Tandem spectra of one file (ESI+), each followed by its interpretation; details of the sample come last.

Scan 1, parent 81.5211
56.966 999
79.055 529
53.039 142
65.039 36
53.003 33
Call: Not annotated. RT 743 s.

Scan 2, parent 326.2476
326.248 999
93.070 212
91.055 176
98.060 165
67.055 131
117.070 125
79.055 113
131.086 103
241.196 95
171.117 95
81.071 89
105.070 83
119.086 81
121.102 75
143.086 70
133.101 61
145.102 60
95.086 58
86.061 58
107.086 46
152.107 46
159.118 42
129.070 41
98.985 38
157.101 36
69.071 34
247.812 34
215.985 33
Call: Best ion formula, uncertain: C22H32NO+. (p = 0.53). RT 749 s.
Peak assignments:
67.055: C5H7+
69.071: C5H9+
79.055: C6H7+
81.071: C6H9+
86.061: C4H8NO+
91.055: C7H7+
93.070: C7H9+
95.086: C7H11+
98.060: C5H8NO+
105.070: C8H9+
107.086: C8H11+
117.070: C9H9+
119.086: C9H11+
121.102: C9H13+
129.070: C10H9+
131.086: C10H11+
133.101: C10H13+
143.086: C11H11+
145.102: C11H13+
152.107: C9H14NO+
157.101: C12H13+
159.118: C12H15+
171.117: C13H15+
241.196: C18H25+
326.248: C22H32NO+ (precursor)

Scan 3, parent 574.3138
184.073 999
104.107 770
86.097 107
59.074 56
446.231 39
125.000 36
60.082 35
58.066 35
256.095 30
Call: C28H49NO9P+; most likely C28H48NO9P as [M+H]+. No structure assigned. (p = 0.90). RT 753 s.
Peak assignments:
86.097: C5H12N+
104.107: C5H14NO+
184.073: C5H15NO4P+

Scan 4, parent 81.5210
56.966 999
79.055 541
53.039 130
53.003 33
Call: Not annotated. RT 754 s.

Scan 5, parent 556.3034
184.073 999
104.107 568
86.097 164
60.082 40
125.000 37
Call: Composition C28H47NO8P+; not identified further. Class: Glycerophospholipids. (p = 0.99). RT 757 s.
Peak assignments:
86.097: C5H12N+
104.107: C5H14NO+
184.073: C5H15NO4P+

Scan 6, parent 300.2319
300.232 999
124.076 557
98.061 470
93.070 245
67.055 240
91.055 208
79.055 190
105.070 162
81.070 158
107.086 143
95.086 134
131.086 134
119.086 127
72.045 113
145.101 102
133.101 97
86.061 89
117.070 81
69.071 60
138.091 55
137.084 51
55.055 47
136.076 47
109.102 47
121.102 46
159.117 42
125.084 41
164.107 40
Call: Composition C20H30NO+; not identified further. (p = 0.93). RT 759 s.
Peak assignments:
55.055: C4H7+
67.055: C5H7+
69.071: C5H9+
72.045: C3H6NO+
79.055: C6H7+
81.070: C6H9+
86.061: C4H8NO+
91.055: C7H7+
93.070: C7H9+
95.086: C7H11+
98.061: C5H8NO+
105.070: C8H9+
107.086: C8H11+
109.102: C8H13+
117.070: C9H9+
119.086: C9H11+
121.102: C9H13+
124.076: C7H10NO+
131.086: C10H11+
133.101: C10H13+
136.076: C8H10NO+
138.091: C8H12NO+
145.101: C11H13+
159.117: C12H15+
164.107: C10H14NO+
300.232: C20H30NO+ (precursor)

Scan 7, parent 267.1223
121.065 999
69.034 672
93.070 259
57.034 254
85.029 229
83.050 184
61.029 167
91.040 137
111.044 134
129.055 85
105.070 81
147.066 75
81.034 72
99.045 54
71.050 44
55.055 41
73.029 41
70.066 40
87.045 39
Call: Composition C14H19O5+; not identified further. (p = 1.00). RT 762 s.
Candidates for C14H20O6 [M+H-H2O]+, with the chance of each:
Cc1ccc(C2OC(CO)C(O)C(C(O)CO)O2)cc1 0.05
Cc1ccc(C2OCC(O)C(C(O)C(O)CO)O2)cc1 0.05
not listed 0.90
Peak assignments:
55.055: C4H7+
57.034: C3H5O+
61.029: C2H5O2+
69.034: C4H5O+
71.050: C4H7O+
73.029: C3H5O2+
81.034: C5H5O+
83.050: C5H7O+
85.029: C4H5O2+
91.040: C3H7O3+
93.070: C7H9+
99.045: C5H7O2+
105.070: C8H9+
111.044: C6H7O2+
121.065: C8H9O+
129.055: C6H9O3+
147.066: C6H11O4+

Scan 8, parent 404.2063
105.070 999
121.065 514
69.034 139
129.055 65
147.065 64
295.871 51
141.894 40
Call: C22H30NO6+; most likely C22H26O6 as [M+NH4]+. No structure assigned. (p = 0.96). RT 762 s.
Candidates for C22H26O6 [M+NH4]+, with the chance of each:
Cc1ccc(C2OC3COC(c4ccc(C)cc4)OC3C(C(O)CO)O2)cc1 0.28
Cc1ccc(C2OCC(C(O)C(O)C3COC(c4ccc(C)cc4)O3)O2)cc1 0.09
Cc1ccccc1C1OC2COC(c3ccccc3C)OC2C(C(O)CO)O1 0.04
Cc1ccc(C2OCC(C3OC(c4ccc(C)cc4)OC3C(O)CO)O2)cc1 0.03
not listed 0.56
Peak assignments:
69.034: C4H5O+
105.070: C8H9+
121.065: C8H9O+
129.055: C6H9O3+
147.065: C6H11O4+

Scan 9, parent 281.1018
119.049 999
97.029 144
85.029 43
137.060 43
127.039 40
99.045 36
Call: Composition C14H17O6+; not identified further. (p = 0.95). RT 763 s.
Peak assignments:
85.029: C4H5O2+
97.029: C5H5O2+
119.049: C8H7O+
127.039: C6H7O3+
137.060: C8H9O2+

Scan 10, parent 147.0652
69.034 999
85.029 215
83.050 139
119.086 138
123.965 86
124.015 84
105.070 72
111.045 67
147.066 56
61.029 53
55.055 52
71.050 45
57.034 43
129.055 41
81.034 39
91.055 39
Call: Composition C6H11O4+; not identified further. Class: Organooxygen compounds. (p = 1.00). RT 764 s.
Peak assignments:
55.055: C4H7+
57.034: C3H5O+
61.029: C2H5O2+
69.034: C4H5O+
71.050: C4H7O+
83.050: C5H7O+
85.029: C4H5O2+
111.045: C6H7O2+
129.055: C6H9O3+
147.066: C6H11O4+ (precursor)

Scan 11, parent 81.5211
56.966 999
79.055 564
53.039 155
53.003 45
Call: No confident match or formula. RT 764 s.

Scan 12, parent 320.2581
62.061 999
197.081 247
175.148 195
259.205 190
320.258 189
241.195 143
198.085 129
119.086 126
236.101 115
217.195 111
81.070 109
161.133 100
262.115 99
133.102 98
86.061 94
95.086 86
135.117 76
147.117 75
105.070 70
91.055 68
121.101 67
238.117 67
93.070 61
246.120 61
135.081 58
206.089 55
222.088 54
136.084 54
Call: Lipid: NAE 18:4 (C20H33NO2, [M+H]+). RT 768 s.
Peak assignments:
62.061: C2H8NO+
81.070: C6H9+
86.061: C4H8NO+
91.055: C7H7+
93.070: C7H9+
95.086: C7H11+
105.070: C8H9+
119.086: C9H11+
121.101: C9H13+
133.102: C10H13+
135.081: C9H11O+
135.117: C10H15+
147.117: C11H15+
161.133: C12H17+
175.148: C13H19+
217.195: C16H25+
320.258: C20H34NO2+ (precursor)

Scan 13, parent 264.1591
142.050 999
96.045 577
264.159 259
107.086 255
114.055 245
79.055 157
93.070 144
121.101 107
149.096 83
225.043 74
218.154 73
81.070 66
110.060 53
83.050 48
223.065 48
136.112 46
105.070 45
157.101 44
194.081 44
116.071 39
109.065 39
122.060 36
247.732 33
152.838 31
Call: Composition C15H22NO3+; not identified further. Class: Carboxylic acids and derivatives. (p = 1.00). RT 768 s.
Peak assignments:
79.055: C6H7+
81.070: C6H9+
83.050: C5H7O+
93.070: C7H9+
96.045: C5H6NO+
105.070: C8H9+
107.086: C8H11+
110.060: C6H8NO+
114.055: C5H8NO2+
121.101: C9H13+
136.112: C9H14N+
142.050: C6H8NO3+
149.096: C10H13O+
157.101: C12H13+
218.154: C14H20NO+
264.159: C15H22NO3+ (precursor)

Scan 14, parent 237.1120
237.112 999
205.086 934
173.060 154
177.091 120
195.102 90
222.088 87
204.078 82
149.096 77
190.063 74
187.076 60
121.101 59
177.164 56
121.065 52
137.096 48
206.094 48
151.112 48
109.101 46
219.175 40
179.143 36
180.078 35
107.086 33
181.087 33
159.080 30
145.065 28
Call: Composition C13H17O4+; not identified further. Class: Benzopyrans. (p = 1.00). RT 769 s.
Peak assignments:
109.101: C8H13+
121.065: C8H9O+
121.101: C9H13+
137.096: C9H13O+
149.096: C10H13O+
151.112: C10H15O+
173.060: C11H9O2+
177.091: C11H13O2+
187.076: C12H11O2+
195.102: C11H15O3+
205.086: C12H13O3+
237.112: C13H17O4+ (precursor)

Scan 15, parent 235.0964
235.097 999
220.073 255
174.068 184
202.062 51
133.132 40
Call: C13H15O4+; most likely C13H14O4 as [M+H]+. No structure assigned. (p = 0.97). RT 771 s.
Peak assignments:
174.068: C11H10O2+•
220.073: C12H12O4+•
235.097: C13H15O4+ (precursor)

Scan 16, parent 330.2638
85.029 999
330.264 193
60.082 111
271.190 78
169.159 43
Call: [M+H]+ of CAR 11:0, C18H35NO4 (rule-based lipid annotation). RT 776 s.
Peak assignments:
60.082: C3H10N+
85.029: C4H5O2+
169.159: C11H21O+
330.264: C18H36NO4+ (precursor)

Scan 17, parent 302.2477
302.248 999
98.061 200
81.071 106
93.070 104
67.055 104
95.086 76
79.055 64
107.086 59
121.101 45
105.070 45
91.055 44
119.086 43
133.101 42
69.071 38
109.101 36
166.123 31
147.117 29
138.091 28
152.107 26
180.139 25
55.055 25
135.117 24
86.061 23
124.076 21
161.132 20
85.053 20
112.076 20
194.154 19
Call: Composition C20H32NO+; not identified further. (p = 0.98). RT 776 s.
Peak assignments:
55.055: C4H7+
67.055: C5H7+
69.071: C5H9+
79.055: C6H7+
81.071: C6H9+
86.061: C4H8NO+
91.055: C7H7+
93.070: C7H9+
95.086: C7H11+
98.061: C5H8NO+
105.070: C8H9+
107.086: C8H11+
109.101: C8H13+
112.076: C6H10NO+
119.086: C9H11+
121.101: C9H13+
124.076: C7H10NO+
133.101: C10H13+
135.117: C10H15+
138.091: C8H12NO+
147.117: C11H15+
152.107: C9H14NO+
166.123: C10H16NO+
180.139: C11H18NO+
194.154: C12H20NO+
302.248: C20H32NO+ (precursor)

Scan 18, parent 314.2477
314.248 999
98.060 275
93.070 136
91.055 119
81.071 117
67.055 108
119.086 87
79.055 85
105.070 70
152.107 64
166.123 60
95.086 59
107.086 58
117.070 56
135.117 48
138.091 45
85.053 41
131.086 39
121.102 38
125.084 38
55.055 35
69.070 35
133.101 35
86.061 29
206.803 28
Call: Composition C21H32NO+; not identified further. (p = 0.91). RT 779 s.
Peak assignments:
55.055: C4H7+
67.055: C5H7+
69.070: C5H9+
79.055: C6H7+
81.071: C6H9+
86.061: C4H8NO+
91.055: C7H7+
93.070: C7H9+
95.086: C7H11+
98.060: C5H8NO+
105.070: C8H9+
107.086: C8H11+
117.070: C9H9+
119.086: C9H11+
121.102: C9H13+
131.086: C10H11+
133.101: C10H13+
135.117: C10H15+
138.091: C8H12NO+
152.107: C9H14NO+
166.123: C10H16NO+
314.248: C21H32NO+ (precursor)

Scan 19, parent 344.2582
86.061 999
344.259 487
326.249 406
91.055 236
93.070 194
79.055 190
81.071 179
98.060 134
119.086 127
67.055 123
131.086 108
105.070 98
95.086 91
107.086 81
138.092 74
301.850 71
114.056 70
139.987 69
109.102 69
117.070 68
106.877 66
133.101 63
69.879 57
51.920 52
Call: Composition C22H34NO2+; not identified further. (p = 1.00). RT 781 s.
Peak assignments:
67.055: C5H7+
79.055: C6H7+
81.071: C6H9+
86.061: C4H8NO+
91.055: C7H7+
93.070: C7H9+
95.086: C7H11+
98.060: C5H8NO+
105.070: C8H9+
107.086: C8H11+
109.102: C8H13+
114.056: C5H8NO2+
117.070: C9H9+
119.086: C9H11+
131.086: C10H11+
133.101: C10H13+
138.092: C8H12NO+
326.249: C22H32NO+
344.259: C22H34NO2+ (precursor)

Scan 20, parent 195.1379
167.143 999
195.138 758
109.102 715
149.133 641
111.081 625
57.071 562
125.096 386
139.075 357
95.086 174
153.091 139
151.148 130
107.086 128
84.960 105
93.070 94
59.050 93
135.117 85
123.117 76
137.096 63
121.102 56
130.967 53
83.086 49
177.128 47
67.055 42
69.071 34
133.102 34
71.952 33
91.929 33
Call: Composition C12H19O2+; not identified further. (p = 1.00). RT 783 s.
Peak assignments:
57.071: C4H9+
59.050: C3H7O+
67.055: C5H7+
83.086: C6H11+
93.070: C7H9+
95.086: C7H11+
107.086: C8H11+
109.102: C8H13+
111.081: C7H11O+
121.102: C9H13+
123.117: C9H15+
125.096: C8H13O+
135.117: C10H15+
137.096: C9H13O+
139.075: C8H11O2+
149.133: C11H17+
151.148: C11H19+
153.091: C9H13O2+
167.143: C11H19O+
177.128: C12H17O+
195.138: C12H19O2+ (precursor)

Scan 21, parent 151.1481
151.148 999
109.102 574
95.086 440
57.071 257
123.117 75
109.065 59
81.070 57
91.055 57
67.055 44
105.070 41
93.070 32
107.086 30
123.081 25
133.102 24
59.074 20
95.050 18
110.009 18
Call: Composition C11H19+; not identified further. (p = 1.00). RT 784 s.
Peak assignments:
57.071: C4H9+
67.055: C5H7+
81.070: C6H9+
93.070: C7H9+
95.086: C7H11+
107.086: C8H11+
109.102: C8H13+
123.117: C9H15+
151.148: C11H19+ (precursor)

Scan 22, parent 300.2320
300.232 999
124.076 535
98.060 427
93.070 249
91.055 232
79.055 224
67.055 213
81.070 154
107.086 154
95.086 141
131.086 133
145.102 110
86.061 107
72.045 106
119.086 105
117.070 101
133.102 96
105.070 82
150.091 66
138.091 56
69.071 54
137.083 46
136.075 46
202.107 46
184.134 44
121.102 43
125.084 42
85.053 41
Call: Composition C20H30NO+; not identified further. (p = 0.93). RT 793 s.
Peak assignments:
67.055: C5H7+
69.071: C5H9+
72.045: C3H6NO+
79.055: C6H7+
81.070: C6H9+
86.061: C4H8NO+
91.055: C7H7+
93.070: C7H9+
95.086: C7H11+
98.060: C5H8NO+
105.070: C8H9+
107.086: C8H11+
117.070: C9H9+
119.086: C9H11+
121.102: C9H13+
124.076: C7H10NO+
131.086: C10H11+
133.102: C10H13+
136.075: C8H10NO+
138.091: C8H12NO+
145.102: C11H13+
150.091: C9H12NO+
300.232: C20H30NO+ (precursor)

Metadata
Sample origin: Caenorhabditis elegans
Acquired on: Q Exactive HF
Study design: Comparative metabolomics of C. elegans mutants lacking lysosome-related organelles (glo-1) or carboxylesterases (cest genes) against wild type, to find which modular ascarosides and glucosides depend on them. Worm body (endo) and spent medium (exo) extracts were analysed.
Genotype: glo-1 null mutant
Material: worm body (endo-metabolome)
Method: MS2 acquisition: top5
Title: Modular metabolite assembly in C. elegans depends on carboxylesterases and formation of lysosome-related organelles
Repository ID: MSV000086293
